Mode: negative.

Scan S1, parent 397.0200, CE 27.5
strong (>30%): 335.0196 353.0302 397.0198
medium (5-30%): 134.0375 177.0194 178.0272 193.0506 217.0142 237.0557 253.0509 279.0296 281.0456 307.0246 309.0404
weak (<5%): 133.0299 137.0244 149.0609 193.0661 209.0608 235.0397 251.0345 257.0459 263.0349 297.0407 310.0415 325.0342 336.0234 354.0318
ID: Assigned ions: 309.0404 C17H9O6-, 297.0407 C16H9O6-, 281.0456 C16H9O5-. Ion C19H9O10-, likely [M-H]- of C19H10O10; structure open.

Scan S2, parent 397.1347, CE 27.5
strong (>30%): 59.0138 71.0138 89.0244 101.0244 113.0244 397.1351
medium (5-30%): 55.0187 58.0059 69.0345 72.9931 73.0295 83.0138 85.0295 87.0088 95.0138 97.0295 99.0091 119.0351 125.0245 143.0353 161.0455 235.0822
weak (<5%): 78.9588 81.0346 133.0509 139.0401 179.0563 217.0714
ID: Fragment formulas: 119.0351 C4H7O4-, 113.0244 C5H5O3-, 101.0244 C4H5O3-, 89.0244 C3H5O3-, 71.0138 C3H3O2-, 59.0138 C2H3O2-. Composition C15H25O12-; not identified further.

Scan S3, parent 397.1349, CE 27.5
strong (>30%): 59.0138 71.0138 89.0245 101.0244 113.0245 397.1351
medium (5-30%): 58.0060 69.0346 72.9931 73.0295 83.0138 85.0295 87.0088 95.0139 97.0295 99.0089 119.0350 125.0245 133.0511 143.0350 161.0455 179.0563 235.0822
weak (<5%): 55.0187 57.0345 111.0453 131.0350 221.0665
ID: Fragment formulas: 71.0138 C3H3O2-, 59.0138 C2H3O2-. Ion C15H25O12-, likely [M-H]- of C15H26O12; structure open.

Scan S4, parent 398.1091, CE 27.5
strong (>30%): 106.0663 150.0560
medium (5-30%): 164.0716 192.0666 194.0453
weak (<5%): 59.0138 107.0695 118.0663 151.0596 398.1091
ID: Formula C17H21NO10 ([M-H]-), rings plus double bonds: 8. No structure assigned.

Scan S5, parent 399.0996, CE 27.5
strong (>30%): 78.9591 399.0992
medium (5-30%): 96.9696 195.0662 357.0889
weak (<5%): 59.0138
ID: Fragment formulas: 357.0889 C11H22N2O7PS-, 195.0662 C10H11O4-, 96.9696 H2O4P-, 78.9591 O3P-. Ion C13H24N2O8PS-, likely [M-H]- of C13H25N2O8PS; structure open.
Possible structures for C13H25N2O8PS [M-H]- (probability): S-acetylphosphopantotheine, CC(=O)SCCNC(=O)CCNC(=O)C(O)C(C)(C)COP(=O)(O)O, p=45%; not listed, p=55%

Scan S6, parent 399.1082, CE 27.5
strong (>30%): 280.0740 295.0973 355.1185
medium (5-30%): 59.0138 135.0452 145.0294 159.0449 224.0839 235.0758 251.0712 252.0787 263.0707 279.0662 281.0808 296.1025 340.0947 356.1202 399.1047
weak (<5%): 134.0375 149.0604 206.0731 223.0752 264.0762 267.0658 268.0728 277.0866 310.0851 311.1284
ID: Peaks explained: 355.1185 C20H19O6-, 295.0973 C18H15O4-, 251.0712 C16H11O3-, 145.0294 C9H5O2-. Ion C21H19O8-, likely [M-H]- of C21H20O8; structure open.
Possible structures for C21H20O8 [M-H]- (probability): COc1ccc(C2Oc3c(OC)cc(C=CC(=O)O)cc3C2C(=O)O)cc1OC, p=5%; COc1ccc(C2Oc3c(OC)ccc(C=CC(=O)O)c3C2C(=O)O)cc1CO, p=5%; COC(=O)C(=Cc1ccc(O)c(OC)c1)C(=Cc1ccc(O)c(OC)c1)C(=O)O, p=4%; not listed, p=86%

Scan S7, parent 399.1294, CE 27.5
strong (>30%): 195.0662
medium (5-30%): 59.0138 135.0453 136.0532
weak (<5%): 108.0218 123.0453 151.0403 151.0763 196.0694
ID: Ion C18H23O10-, likely [M-H]- of C18H24O10; structure open.

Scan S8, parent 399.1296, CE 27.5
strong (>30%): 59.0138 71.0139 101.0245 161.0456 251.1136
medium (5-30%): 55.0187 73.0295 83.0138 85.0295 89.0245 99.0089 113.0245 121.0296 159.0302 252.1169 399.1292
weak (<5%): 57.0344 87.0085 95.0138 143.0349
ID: Fragment formulas: 251.1136 C10H19O7-, 101.0245 C4H5O3-, 71.0139 C3H3O2-. Ion C18H23O10-, likely [M-H]- of C18H24O10; structure open.

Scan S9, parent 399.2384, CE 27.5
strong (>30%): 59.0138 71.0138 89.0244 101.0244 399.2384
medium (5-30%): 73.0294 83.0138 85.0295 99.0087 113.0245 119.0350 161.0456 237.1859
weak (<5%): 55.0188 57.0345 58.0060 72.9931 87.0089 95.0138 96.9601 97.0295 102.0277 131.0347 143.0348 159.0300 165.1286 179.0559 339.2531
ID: Fragments: 101.0244 C4H5O3-, 89.0244 C3H5O3-, 71.0138 C3H3O2-, 59.0138 C2H3O2-. Composition C21H35O7-; not identified further. Class: Prenol lipids.

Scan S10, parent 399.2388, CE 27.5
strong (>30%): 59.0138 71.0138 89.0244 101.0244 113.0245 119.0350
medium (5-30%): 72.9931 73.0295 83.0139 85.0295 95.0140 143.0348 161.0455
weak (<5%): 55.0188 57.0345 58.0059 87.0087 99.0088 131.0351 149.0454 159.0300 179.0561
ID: Fragments: 89.0244 C3H5O3-, 71.0138 C3H3O2-, 59.0138 C2H3O2-. Ion C21H35O7-, likely [M-H]- of C21H36O7; structure open. Class: Prenol lipids.

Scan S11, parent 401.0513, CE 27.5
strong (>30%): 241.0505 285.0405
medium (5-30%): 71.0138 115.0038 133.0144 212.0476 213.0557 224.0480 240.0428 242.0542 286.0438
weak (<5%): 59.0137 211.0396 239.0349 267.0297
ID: Fragment formulas: 285.0405 C15H9O6-, 241.0505 C14H9O4-, 115.0038 C4H3O4-, 71.0138 C3H3O2-. Ion C19H13O10-, likely [M-H]- of C19H14O10; structure open.

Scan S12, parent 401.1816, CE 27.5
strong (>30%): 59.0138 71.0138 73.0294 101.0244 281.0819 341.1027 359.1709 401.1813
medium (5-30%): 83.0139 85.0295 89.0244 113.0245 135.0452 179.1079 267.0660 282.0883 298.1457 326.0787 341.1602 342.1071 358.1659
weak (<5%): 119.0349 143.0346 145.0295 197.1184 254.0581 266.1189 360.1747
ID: Fragments: 73.0294 C3H5O2-, 71.0138 C3H3O2-, 59.0138 C2H3O2-. Composition C19H29O9-; not identified further.

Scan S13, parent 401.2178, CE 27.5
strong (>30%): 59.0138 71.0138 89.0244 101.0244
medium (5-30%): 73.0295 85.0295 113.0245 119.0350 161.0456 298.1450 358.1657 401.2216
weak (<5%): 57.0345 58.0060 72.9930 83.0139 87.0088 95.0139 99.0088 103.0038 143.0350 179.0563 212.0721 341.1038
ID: Main product ions: 89.0244 C3H5O3-, 71.0138 C3H3O2-, 59.0138 C2H3O2-. Ion C20H33O8-, likely [M-H]- of C20H34O8; structure open.

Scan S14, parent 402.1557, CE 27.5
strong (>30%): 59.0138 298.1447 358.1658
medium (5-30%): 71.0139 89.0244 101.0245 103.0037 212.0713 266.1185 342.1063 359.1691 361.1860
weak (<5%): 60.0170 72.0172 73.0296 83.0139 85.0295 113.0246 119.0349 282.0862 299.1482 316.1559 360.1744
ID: Fragment formulas: 358.1658 C20H24NO5-, 59.0138 C2H3O2-. Ion C21H24NO7-, likely [M-H]- of C21H25NO7; structure open.

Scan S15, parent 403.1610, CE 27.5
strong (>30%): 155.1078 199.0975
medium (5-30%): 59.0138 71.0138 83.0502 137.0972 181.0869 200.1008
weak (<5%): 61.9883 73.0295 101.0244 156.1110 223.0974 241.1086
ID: Composition C18H27O10-; not identified further.

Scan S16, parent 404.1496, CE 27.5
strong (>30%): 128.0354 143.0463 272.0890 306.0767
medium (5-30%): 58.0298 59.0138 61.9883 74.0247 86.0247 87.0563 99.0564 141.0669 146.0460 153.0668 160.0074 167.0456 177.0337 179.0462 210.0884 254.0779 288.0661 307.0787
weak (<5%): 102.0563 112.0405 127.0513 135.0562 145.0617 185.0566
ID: Assigned ions: 306.0767 C10H16N3O6S-, 143.0463 C5H7N2O3-. Composition C16H26N3O7S-; not identified further. Class: Carboxylic acids and derivatives.

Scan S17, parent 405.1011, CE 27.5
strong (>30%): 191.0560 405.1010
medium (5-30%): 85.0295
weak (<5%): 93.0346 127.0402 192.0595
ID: [2M+Na-2H]-, C7H12O6, O=C(O)C1(O)CC(O)C(O)C(O)C1, Quinic acid [level 2] No standard was run, so an isomer is possible.

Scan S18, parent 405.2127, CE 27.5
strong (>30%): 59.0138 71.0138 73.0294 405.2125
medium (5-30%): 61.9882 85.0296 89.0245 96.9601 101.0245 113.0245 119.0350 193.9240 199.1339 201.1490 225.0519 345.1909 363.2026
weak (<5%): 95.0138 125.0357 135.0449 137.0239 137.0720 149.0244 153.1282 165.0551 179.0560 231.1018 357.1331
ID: Ion C19H33O9-, likely [M-H]- of C19H34O9; structure open.

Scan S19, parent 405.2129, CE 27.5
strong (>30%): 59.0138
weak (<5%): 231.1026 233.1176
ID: Ion C19H33O9-; neutral C17H30O7, RDBE 3; structure open.

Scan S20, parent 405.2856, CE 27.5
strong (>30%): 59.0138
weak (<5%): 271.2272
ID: Composition C21H41O7-; not identified further.

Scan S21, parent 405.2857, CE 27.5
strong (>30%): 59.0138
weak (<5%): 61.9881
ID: Composition C21H41O7-; not identified further.

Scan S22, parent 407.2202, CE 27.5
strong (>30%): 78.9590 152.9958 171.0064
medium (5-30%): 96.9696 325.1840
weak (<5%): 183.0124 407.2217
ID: Fragments: 171.0064 C3H8O6P-, 152.9958 C3H6O5P-, 78.9590 O3P-. Lipid LPA 16:1 (C19H37O7P, [M-H]-); chains and positions are not fixed.

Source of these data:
Study organism: Adiantum capillus-veneris
Acquired on: Q Exactive
Project: Reference metabolome of Adiantum capillus-veneris, several tissues, redundant spectra removed
